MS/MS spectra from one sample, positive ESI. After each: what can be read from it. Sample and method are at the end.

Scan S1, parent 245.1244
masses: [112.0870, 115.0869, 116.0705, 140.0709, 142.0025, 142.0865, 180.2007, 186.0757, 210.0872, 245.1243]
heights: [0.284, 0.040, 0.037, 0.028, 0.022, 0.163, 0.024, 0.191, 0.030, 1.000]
Likely formula C9H16N4O4 ([M+H]+, ion C9H17N4O4+). Class: Carboxylic acids and derivatives. It comes off at 295 s.
Peaks: 112.0870: C5H10N3+; 115.0869: C5H11N2O+; 116.0705: C5H10NO2+; 140.0709: C7H10NO2+; 142.0865: C7H12NO2+; 186.0757: C8H12NO4+ (loss of CH5N3); 210.0872: C9H12N3O3+ (loss of H2O + NH3); 245.1243: C9H17N4O4+ (precursor)
Structure candidates for C9H16N4O4 [M+H]+, most likely first: 5% CC(=O)C(=O)NC(CCCNC(=N)N)C(=O)O (in silico); 5% CC(=O)C(=O)OC(=O)C(N)CCCN=C(N)N; 4% N=C(N)NCCC(O)C(C(=O)O)N1CCC1=O; 86% not listed

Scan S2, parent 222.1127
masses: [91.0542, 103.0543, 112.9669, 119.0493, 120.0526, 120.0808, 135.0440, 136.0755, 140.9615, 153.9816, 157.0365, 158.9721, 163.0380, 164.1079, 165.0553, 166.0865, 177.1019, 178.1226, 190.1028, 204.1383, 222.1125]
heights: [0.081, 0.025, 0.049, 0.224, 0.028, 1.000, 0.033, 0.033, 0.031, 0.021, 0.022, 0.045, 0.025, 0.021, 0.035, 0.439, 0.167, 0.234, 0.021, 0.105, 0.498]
Level 3: C12H15NO3 | [M+H]+ | CCC(=O)NC(Cc1ccccc1)C(=O)O or isomer. It comes off at 299 s.
Peaks: 91.0542: C7H7+; 103.0543: C8H7+; 119.0493: C8H7O+; 120.0808: C8H10N+; 135.0440: C8H7O2+ (loss of C4H9NO); 165.0553: C9H9O3+ (loss of C3H7N); 166.0865: C9H12NO2+ (loss of C3H4O); 178.1226: C11H16NO+ (loss of CO2); 222.1125: C12H16NO3+ (precursor)

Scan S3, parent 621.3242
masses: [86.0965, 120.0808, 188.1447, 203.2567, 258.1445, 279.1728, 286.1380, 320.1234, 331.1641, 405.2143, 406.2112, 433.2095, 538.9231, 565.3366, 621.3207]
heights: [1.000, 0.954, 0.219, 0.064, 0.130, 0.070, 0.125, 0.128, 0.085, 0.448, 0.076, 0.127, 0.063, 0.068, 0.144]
Likely formula C29H44N6O9 ([M+H]+, ion C29H45N6O9+). It comes off at 300 s.
Peaks: 86.0965: C5H12N+; 120.0808: C8H10N+; 258.1445: C11H20N3O4+; 320.1234: C15H18N3O5+; 405.2143: C20H29N4O5+; 433.2095: C21H29N4O6+; 565.3366: C27H45N6O7+ (loss of C2O2); 621.3207: C29H45N6O9+ (precursor)

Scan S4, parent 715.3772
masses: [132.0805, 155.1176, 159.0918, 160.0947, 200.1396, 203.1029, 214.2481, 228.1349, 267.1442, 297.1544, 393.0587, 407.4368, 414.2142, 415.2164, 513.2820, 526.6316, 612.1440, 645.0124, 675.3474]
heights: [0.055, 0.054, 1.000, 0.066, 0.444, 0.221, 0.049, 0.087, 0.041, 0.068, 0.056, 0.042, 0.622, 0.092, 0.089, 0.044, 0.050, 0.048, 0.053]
Likely formula C34H50N8O9 ([M+H]+, ion C34H51N8O9+). Class: Polypeptides. It comes off at 301 s.
Peaks: 132.0805: C9H10N+; 155.1176: C8H15N2O+; 159.0918: C10H11N2+; 200.1396: C9H18N3O2+; 228.1349: C10H18N3O3+; 675.3474: C31H47N8O9+ (loss of C3H4)

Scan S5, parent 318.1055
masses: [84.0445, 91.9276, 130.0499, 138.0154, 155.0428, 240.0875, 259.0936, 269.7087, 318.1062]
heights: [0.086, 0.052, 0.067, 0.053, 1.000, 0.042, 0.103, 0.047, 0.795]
Likely formula C13H17N3O5 ([M+Na]+, ion C13H17N3NaO5+). Class: Carboxylic acids and derivatives. It comes off at 301 s.
Peaks: 84.0445: C4H6NO+; 130.0499: C5H8NO3+; 155.0428: C4H8N2NaO3+; 240.0875: C11H14NO5+ (loss of C2H3N2Na); 318.1062: C13H17N3NaO5+ (precursor)
Structure candidates for C13H17N3O5 [M+Na]+, most likely first: 6% Asparaginyl-Tyrosine, NC(=O)CC(N)C(=O)NC(Cc1ccc(O)cc1)C(=O)O; 5% Tyrosyl-Asparagine, NC(=O)CC(NC(=O)C(N)Cc1ccc(O)cc1)C(=O)O; 89% not listed

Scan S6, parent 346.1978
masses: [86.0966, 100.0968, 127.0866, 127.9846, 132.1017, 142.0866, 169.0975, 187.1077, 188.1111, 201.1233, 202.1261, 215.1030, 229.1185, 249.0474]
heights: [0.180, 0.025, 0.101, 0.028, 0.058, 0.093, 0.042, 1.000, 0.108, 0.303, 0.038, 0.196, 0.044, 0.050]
Likely formula C15H27N3O6 ([M+H]+, ion C15H28N3O6+). Class: Polypeptides. It comes off at 302 s.
Peaks: 86.0966: C5H12N+; 127.0866: C6H11N2O+; 132.1017: C6H14NO2+; 142.0866: C7H12NO2+; 169.0975: C8H13N2O2+; 187.1077: C8H15N2O3+; 201.1233: C9H17N2O3+; 215.1030: C9H15N2O4+; 229.1185: C10H17N2O4+
Structure candidates for C15H27N3O6 [M+H]+, most likely first: 4% Asp-Val-Ile, CCC(C)C(NC(=O)C(NC(=O)C(N)CC(=O)O)C(C)C)C(=O)O; 4% Asp-Val-Leu, CC(C)CC(NC(=O)C(NC(=O)C(N)CC(=O)O)C(C)C)C(=O)O; 4% Val-Asp-Ile, CCC(C)C(NC(=O)C(CC(=O)O)NC(=O)C(N)C(C)C)C(=O)O; 88% not listed

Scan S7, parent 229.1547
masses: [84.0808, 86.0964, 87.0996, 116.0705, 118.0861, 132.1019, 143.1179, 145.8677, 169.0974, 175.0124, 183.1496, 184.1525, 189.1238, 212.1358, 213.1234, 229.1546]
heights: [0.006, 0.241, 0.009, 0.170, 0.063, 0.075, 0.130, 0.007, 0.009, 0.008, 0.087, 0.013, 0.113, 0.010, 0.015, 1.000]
Likely formula C11H20N2O3 ([M+H]+, ion C11H21N2O3+). Class: Carboxylic acids and derivatives. It comes off at 304 s.
Peaks: 86.0964: C5H12N+; 116.0705: C5H10NO2+; 118.0861: C5H12NO2+; 132.1019: C6H14NO2+ (loss of C5H7NO); 143.1179: C7H15N2O+ (loss of C4H6O2); 183.1496: C10H19N2O+ (loss of CH2O2); 189.1238: C8H17N2O3+ (loss of C3H4); 213.1234: C10H17N2O3+ (loss of CH4); 229.1546: C11H21N2O3+ (precursor)
Structure candidates for C11H20N2O3 [M+H]+, most likely first: 7% Leucylproline, CC(C)CC(N)C(=O)N1CCCC1C(=O)O; 4% Pro-ile, CCC(C)C(NC(=O)C1CCCN1)C(=O)O; 89% not listed

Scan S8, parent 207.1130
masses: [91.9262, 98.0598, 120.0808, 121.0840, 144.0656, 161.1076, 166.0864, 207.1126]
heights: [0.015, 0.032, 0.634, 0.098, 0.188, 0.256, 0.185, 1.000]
Likely formula C11H14N2O2 ([M+H]+, ion C11H15N2O2+). Class: Carboxylic acids and derivatives. It comes off at 306 s.
Peaks: 98.0598: C5H8NO+; 120.0808: C8H10N+ (loss of C3H5NO2); 161.1076: C10H13N2+ (loss of CH2O2); 166.0864: C9H12NO2+ (loss of C2H3N); 207.1126: C11H15N2O2+ (precursor)
Structure candidates for C11H14N2O2 [M+H]+, most likely first: 20% CC(=N)NC(Cc1ccccc1)C(=O)O (in silico); 80% not listed

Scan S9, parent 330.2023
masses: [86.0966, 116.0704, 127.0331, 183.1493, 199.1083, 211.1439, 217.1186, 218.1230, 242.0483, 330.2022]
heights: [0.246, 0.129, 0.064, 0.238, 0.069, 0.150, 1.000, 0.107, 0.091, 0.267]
Likely formula C15H27N3O5 ([M+H]+, ion C15H28N3O5+). Class: Carboxylic acids and derivatives. It comes off at 306 s.
Peaks: 86.0966: C5H12N+; 116.0704: C5H10NO2+; 183.1493: C10H19N2O+; 199.1083: C9H15N2O3+; 211.1439: C11H19N2O2+; 217.1186: C9H17N2O4+; 330.2022: C15H28N3O5+ (precursor)
Structure candidates for C15H27N3O5 [M+H]+, most likely first: 30% Ile-Pro-Thr, CCC(C)C(N)C(=O)N1CCCC1C(=O)NC(C(=O)O)C(C)O; 17% Leu-Pro-Thr, CC(C)CC(N)C(=O)N1CCCC1C(=O)NC(C(=O)O)C(C)O; 53% not listed

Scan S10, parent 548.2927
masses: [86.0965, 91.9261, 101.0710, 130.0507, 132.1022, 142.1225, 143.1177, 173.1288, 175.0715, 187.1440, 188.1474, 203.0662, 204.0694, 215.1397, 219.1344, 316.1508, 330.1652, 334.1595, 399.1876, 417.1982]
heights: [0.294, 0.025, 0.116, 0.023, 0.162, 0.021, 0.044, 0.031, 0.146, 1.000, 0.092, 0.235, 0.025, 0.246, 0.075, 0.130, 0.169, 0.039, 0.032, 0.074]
Likely formula C23H41N5O10 ([M+H]+, ion C23H42N5O10+). Class: Carboxylic acids and derivatives. It comes off at 307 s.
Peaks: 86.0965: C5H12N+; 101.0710: C4H9N2O+; 132.1022: C6H14NO2+; 143.1177: C7H15N2O+; 175.0715: C6H11N2O4+; 187.1440: C9H19N2O2+; 203.0662: C7H11N2O5+; 215.1397: C10H19N2O3+; 219.1344: C9H19N2O4+; 316.1508: C13H22N3O6+; 330.1652: C14H24N3O6+; 417.1982: C17H29N4O8+

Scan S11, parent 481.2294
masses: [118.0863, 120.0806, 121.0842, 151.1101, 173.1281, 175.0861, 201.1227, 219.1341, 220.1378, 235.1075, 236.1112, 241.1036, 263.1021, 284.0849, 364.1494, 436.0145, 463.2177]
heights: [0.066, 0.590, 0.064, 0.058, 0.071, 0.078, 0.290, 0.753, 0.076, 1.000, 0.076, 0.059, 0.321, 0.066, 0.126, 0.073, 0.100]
Likely formula C22H32N4O8 ([M+H]+, ion C22H33N4O8+). Class: Polypeptides. It comes off at 308 s.
Peaks: 118.0863: C5H12NO2+; 120.0806: C8H10N+; 173.1281: C8H17N2O2+; 175.0861: C10H11N2O+; 201.1227: C9H17N2O3+; 219.1341: C9H19N2O4+; 235.1075: C12H15N2O3+; 241.1036: C7H17N2O7+; 263.1021: C13H15N2O4+; 364.1494: C17H22N3O6+; 463.2177: C22H31N4O7+ (loss of H2O)
Structure candidates for C22H32N4O8 [M+H]+, most likely first: 7% CCC(C)C(NC(=O)C(CO)NC(=O)C(Cc1ccccc1)NC(=O)C(N)CC(=O)O)C(=O)O; 4% CC(C)CC(NC(=O)C(CC(=O)O)NC(=O)C(N)Cc1ccccc1)C(=O)NC(CO)C(=O)O (in silico); 3% CC(C)CC(NC(=O)C(Cc1ccccc1)NC(=O)C(N)CC(=O)O)C(=O)NC(CO)C(=O)O (in silico); 86% not listed

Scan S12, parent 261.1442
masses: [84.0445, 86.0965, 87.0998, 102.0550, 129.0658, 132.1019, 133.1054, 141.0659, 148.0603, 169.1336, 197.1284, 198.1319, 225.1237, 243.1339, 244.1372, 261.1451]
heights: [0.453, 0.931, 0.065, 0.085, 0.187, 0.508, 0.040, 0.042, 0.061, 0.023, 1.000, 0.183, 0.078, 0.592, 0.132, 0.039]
Likely formula C11H20N2O5 ([M+H]+, ion C11H21N2O5+). Class: Carboxylic acids and derivatives. It comes off at 311 s.
Peaks: 84.0445: C4H6NO+; 86.0965: C5H12N+; 102.0550: C4H8NO2+; 129.0658: C5H9N2O2+; 132.1019: C6H14NO2+; 141.0659: C6H9N2O2+; 148.0603: C5H10NO4+; 197.1284: C10H17N2O2+ (loss of CH2O2 + H2O); 225.1237: C11H17N2O3+ (loss of 2 H2O); 243.1339: C11H19N2O4+ (loss of H2O); 261.1451: C11H21N2O5+ (precursor)
Structure candidates for C11H20N2O5 [M+H]+, most likely first: 19% Glu-Leu, CC(C)CC(NC(=O)C(N)CCC(=O)O)C(=O)O; 10% glutamylisoleucine, CCC(C)C(NC(=O)C(N)CCC(=O)O)C(=O)O; 71% not listed

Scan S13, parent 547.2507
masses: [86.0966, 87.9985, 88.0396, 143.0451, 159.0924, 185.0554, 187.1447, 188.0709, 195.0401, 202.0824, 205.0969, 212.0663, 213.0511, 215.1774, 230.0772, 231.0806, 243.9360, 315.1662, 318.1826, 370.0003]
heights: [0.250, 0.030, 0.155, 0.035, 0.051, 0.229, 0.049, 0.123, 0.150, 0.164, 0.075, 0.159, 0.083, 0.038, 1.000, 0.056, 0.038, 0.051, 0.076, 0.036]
Likely formula C25H34N6O8 ([M+H]+, ion C25H35N6O8+). Class: Polypeptides. It comes off at 311 s.
Peaks: 86.0966: C5H12N+; 88.0396: C3H6NO2+; 159.0924: C10H11N2+; 185.0554: C7H9N2O4+; 187.1447: C9H19N2O2+; 188.0709: C11H10NO2+; 195.0401: C8H7N2O4+; 202.0824: C7H12N3O4+; 205.0969: C11H13N2O2+; 212.0663: C8H10N3O4+; 230.0772: C8H12N3O5+; 315.1662: C13H23N4O5+
Structure candidates for C25H34N6O8 [M+H]+, most likely first: 10% CCC(C)C(NC(=O)C(CC(N)=O)NC(=O)C(N)CC(=O)O)C(=O)NC(Cc1c[nH]c2ccccc12)C(=O)O (in silico); 10% CC(C)CC(NC(=O)C(CC(N)=O)NC(=O)C(N)CC(=O)O)C(=O)NC(Cc1c[nH]c2ccccc12)C(=O)O (in silico); 80% not listed

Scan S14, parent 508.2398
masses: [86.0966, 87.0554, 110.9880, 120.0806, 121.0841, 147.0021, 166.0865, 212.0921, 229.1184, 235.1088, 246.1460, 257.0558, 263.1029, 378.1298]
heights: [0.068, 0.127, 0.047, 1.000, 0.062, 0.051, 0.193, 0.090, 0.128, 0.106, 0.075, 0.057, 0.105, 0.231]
Likely formula C23H33N5O8 ([M+H]+, ion C23H34N5O8+). Class: Polypeptides. It comes off at 312 s.
Peaks: 86.0966: C5H12N+; 87.0554: C3H7N2O+; 120.0806: C8H10N+; 166.0865: C9H12NO2+; 229.1184: C10H17N2O4+; 235.1088: C12H15N2O3+; 257.0558: C13H9N2O4+; 263.1029: C13H15N2O4+; 378.1298: C17H20N3O7+
Structure candidates for C23H33N5O8 [M+H]+, most likely first: 6% CC(C)CC(NC(=O)C(CC(N)=O)NC(=O)C(CC(=O)O)NC(=O)C(N)Cc1ccccc1)C(=O)O (in silico); 6% CCC(C)C(NC(=O)C(CC(N)=O)NC(=O)C(CC(=O)O)NC(=O)C(N)Cc1ccccc1)C(=O)O (in silico); 88% not listed

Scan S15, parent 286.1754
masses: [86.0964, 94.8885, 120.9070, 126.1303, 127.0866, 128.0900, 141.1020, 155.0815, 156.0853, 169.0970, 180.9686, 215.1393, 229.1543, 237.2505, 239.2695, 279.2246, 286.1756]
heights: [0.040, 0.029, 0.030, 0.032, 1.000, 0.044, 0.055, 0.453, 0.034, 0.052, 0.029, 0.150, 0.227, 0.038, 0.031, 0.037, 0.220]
Likely formula C13H23N3O4 ([M+H]+, ion C13H24N3O4+). Class: Polypeptides. It comes off at 312 s.
Peaks: 86.0964: C5H12N+; 127.0866: C6H11N2O+; 141.1020: C7H13N2O+; 155.0815: C7H11N2O2+; 169.0970: C8H13N2O2+; 215.1393: C10H19N2O3+ (loss of C3H5NO); 229.1543: C11H21N2O3+ (loss of C2H3NO); 286.1756: C13H24N3O4+ (precursor)
Structure candidates for C13H23N3O4 [M+H]+, most likely first: 23% Gly-Pro-Leu, CC(C)CC(NC(=O)C1CCCN1C(=O)CN)C(=O)O; 19% Gly-Pro-Ile, CCC(C)C(NC(=O)C1CCCN1C(=O)CN)C(=O)O; 58% not listed

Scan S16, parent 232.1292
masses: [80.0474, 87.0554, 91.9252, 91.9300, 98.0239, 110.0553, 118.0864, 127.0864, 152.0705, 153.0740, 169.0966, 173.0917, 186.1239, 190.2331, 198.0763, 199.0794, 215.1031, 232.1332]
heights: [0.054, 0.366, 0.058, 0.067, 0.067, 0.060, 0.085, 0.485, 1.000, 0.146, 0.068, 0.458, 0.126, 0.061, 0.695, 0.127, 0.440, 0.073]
Likely formula C9H17N3O4 ([M+H]+, ion C9H18N3O4+). Class: Carboxylic acids and derivatives. It comes off at 313 s.
Peaks: 87.0554: C3H7N2O+; 98.0239: C4H4NO2+; 118.0864: C5H12NO2+; 127.0864: C6H11N2O+; 152.0705: C8H10NO2+ (loss of CH8N2O2); 169.0966: C8H13N2O2+ (loss of CH5NO2); 173.0917: C7H13N2O3+ (loss of C2H5NO); 186.1239: C8H16N3O2+ (loss of CH2O2); 215.1031: C9H15N2O4+ (loss of NH3)
Structure candidates for C9H17N3O4 [M+H]+, most likely first: 34% Asn-Val, CC(C)C(NC(=O)C(N)CC(N)=O)C(=O)O; 66% not listed

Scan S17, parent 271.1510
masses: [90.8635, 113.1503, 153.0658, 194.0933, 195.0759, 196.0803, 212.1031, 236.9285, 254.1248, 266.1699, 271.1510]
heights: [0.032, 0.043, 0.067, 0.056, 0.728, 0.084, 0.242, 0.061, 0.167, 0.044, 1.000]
Likely formula C10H18N6O3 ([M+H]+, ion C10H19N6O3+). Class: Carboxylic acids and derivatives. It comes off at 315 s.
Peaks: 153.0658: C7H9N2O2+; 194.0933: C9H12N3O2+ (loss of CH7N3O); 212.1031: C9H14N3O3+ (loss of CH5N3); 254.1248: C10H16N5O3+ (loss of NH3); 271.1510: C10H19N6O3+ (precursor)
Structure candidates for C10H18N6O3 [M+H]+, most likely first: 13% N=C(N)NCCCC1NC(=O)C(CC(N)=O)NC1=O (in silico); 87% not listed

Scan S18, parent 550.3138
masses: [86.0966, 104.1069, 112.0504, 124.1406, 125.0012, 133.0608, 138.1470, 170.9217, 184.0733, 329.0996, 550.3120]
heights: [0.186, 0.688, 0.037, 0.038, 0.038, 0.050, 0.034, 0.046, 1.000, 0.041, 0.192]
The ion is C26H49NO9P+. Class: Glycerophospholipids. It comes off at 317 s.
Peaks: 86.0966: C5H12N+; 104.1069: C5H14NO+; 184.0733: C5H15NO4P+; 329.0996: C11H22O9P+; 550.3120: C26H49NO9P+ (precursor)

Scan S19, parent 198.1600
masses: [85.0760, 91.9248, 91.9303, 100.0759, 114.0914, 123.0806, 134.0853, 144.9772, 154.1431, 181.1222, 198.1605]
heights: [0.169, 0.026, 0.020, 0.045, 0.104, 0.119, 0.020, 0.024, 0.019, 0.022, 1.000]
The ion is C10H20N3O+. It comes off at 317 s.
Peaks: 85.0760: C4H9N2+; 100.0759: C5H10NO+ (loss of C5H10N2); 114.0914: C6H12NO+ (loss of C4H8N2); 123.0806: C8H11O+ (loss of C2H9N3); 198.1605: C10H20N3O+ (precursor)

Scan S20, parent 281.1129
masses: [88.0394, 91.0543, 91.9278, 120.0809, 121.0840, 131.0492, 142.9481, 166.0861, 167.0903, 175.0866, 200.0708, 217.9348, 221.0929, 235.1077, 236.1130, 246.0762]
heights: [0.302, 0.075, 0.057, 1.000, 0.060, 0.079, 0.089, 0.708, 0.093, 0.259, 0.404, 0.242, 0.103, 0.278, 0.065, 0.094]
C13H16N2O5, seen as [M+H]+. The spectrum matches Asp-Phe, C(=O)(O)CC(N)C(O)=NC(Cc1ccccc1)C(=O)O (MSI level 2). Belongs to Carboxylic acids and derivatives. It comes off at 318 s.
Peaks: 88.0394: C3H6NO2+; 91.0543: C7H7+ benzyl/tropylium; 120.0809: C8H10N+ phenylalanine immonium; 131.0492: C9H7O+; 166.0861: C9H12NO2+; 175.0866: C10H11N2O+; 200.0708: C12H10NO2+ (loss of CH7NO3); 221.0929: C11H13N2O3+ (*C(N)C(O)=NC(Cc1ccccc1)C(=O)O); 235.1077: C12H15N2O3+ (loss of CH2O2); 246.0762: C13H12NO4+ (loss of H2O + NH3)

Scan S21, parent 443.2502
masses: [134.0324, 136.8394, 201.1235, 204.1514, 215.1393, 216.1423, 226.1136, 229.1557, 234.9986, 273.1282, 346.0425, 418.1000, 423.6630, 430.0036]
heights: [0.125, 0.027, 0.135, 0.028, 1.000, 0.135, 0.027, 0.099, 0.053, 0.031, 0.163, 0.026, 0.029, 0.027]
Likely formula C20H34N4O7 ([M+H]+, ion C20H35N4O7+). Class: Polypeptides. It comes off at 321 s.
Peaks: 201.1235: C9H17N2O3+; 215.1393: C10H19N2O3+; 229.1557: C11H21N2O3+
Structure candidates for C20H34N4O7 [M+H]+, most likely first: 20% CC(C)C(NC(=O)C1CCCN1C(=O)C(NC(=O)C(N)CCC(=O)O)C(C)C)C(=O)O (in silico); 80% not listed

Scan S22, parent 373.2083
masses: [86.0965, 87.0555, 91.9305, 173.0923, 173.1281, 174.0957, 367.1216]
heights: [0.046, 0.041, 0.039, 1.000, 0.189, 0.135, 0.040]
Likely formula C16H28N4O6 ([M+H]+, ion C16H29N4O6+). It comes off at 322 s.
Peaks: 86.0965: C5H12N+; 87.0555: C3H7N2O+; 173.0923: C7H13N2O3+; 173.1281: C8H17N2O2+
Structure candidates for C16H28N4O6 [M+H]+, most likely first: 6% CC(C)CC(NC(=O)C(N)CO)C(=O)N1CCCC1C(=O)NCC(=O)O (in silico); 4% CC(C)CC(N)C(=O)NC(CO)C(=O)N1CCCC1C(=O)NCC(=O)O (in silico); 4% CCC(C)C(NC(=O)C(N)CO)C(=O)N1CCCC1C(=O)NCC(=O)O (in silico); 86% not listed

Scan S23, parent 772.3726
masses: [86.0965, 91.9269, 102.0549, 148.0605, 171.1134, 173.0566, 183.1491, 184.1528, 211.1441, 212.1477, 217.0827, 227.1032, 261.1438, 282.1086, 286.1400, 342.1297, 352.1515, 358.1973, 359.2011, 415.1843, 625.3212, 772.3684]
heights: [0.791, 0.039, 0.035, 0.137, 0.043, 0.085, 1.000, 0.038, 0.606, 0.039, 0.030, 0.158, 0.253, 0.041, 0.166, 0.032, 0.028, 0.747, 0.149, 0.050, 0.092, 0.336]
Likely formula C33H53N7O14 ([M+H]+, ion C33H54N7O14+). Class: Polypeptides. It comes off at 323 s.
Peaks: 86.0965: C5H12N+; 148.0605: C5H10NO4+; 171.1134: C8H15N2O2+; 183.1491: C10H19N2O+; 211.1441: C11H19N2O2+; 261.1438: C11H21N2O5+; 772.3684: C33H54N7O14+ (precursor)

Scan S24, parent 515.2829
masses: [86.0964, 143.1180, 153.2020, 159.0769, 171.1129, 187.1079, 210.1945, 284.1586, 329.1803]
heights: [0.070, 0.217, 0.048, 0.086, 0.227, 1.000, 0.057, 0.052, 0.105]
Likely formula C22H38N6O8 ([M+H]+, ion C22H39N6O8+). Class: Polypeptides. It comes off at 323 s.
Peaks: 86.0964: C5H12N+; 143.1180: C7H15N2O+; 159.0769: C6H11N2O3+; 171.1129: C8H15N2O2+; 187.1079: C8H15N2O3+; 329.1803: C14H25N4O5+

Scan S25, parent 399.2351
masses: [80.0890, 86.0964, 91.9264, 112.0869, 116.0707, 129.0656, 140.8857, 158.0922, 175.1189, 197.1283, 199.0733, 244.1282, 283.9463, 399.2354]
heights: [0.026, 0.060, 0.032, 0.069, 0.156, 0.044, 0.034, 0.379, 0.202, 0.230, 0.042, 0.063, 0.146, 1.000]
Likely formula C17H30N6O5 ([M+H]+, ion C17H31N6O5+). Class: Polypeptides. It comes off at 326 s.
Peaks: 86.0964: C5H12N+; 112.0869: C5H10N3+; 116.0707: C5H10NO2+; 129.0656: C5H9N2O2+; 158.0922: C6H12N3O2+; 175.1189: C6H15N4O2+; 197.1283: C10H17N2O2+; 199.0733: C9H7N6+; 399.2354: C17H31N6O5+ (precursor)
Structure candidates for C17H30N6O5 [M+H]+, most likely first: 45% CC(C)CC(NC(=O)C1CCC(=O)N1)C(=O)NC(CCCN=C(N)N)C(=O)O; 12% Pyroglutamylisoleucylarginine, CCC(C)C(NC(=O)C1CCC(=O)N1)C(=O)NC(CCCN=C(N)N)C(=O)O; 43% not listed

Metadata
Species: Homo sapiens
MS platform: Q Exactive
Study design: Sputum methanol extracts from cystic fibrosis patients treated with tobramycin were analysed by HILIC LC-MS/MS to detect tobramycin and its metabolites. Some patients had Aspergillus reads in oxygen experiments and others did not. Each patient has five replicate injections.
Sample metadata: treatment: tobramycin; aspergillus reads: absent; method: HILIC positive DDA Q Exactive; extract: methanol, then water/methanol 4:1; clinical group: cystic fibrosis; material: sputum
Study: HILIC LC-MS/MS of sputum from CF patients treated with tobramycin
Tags: Cystic fibrosis, HILIC, Sputum
Accession: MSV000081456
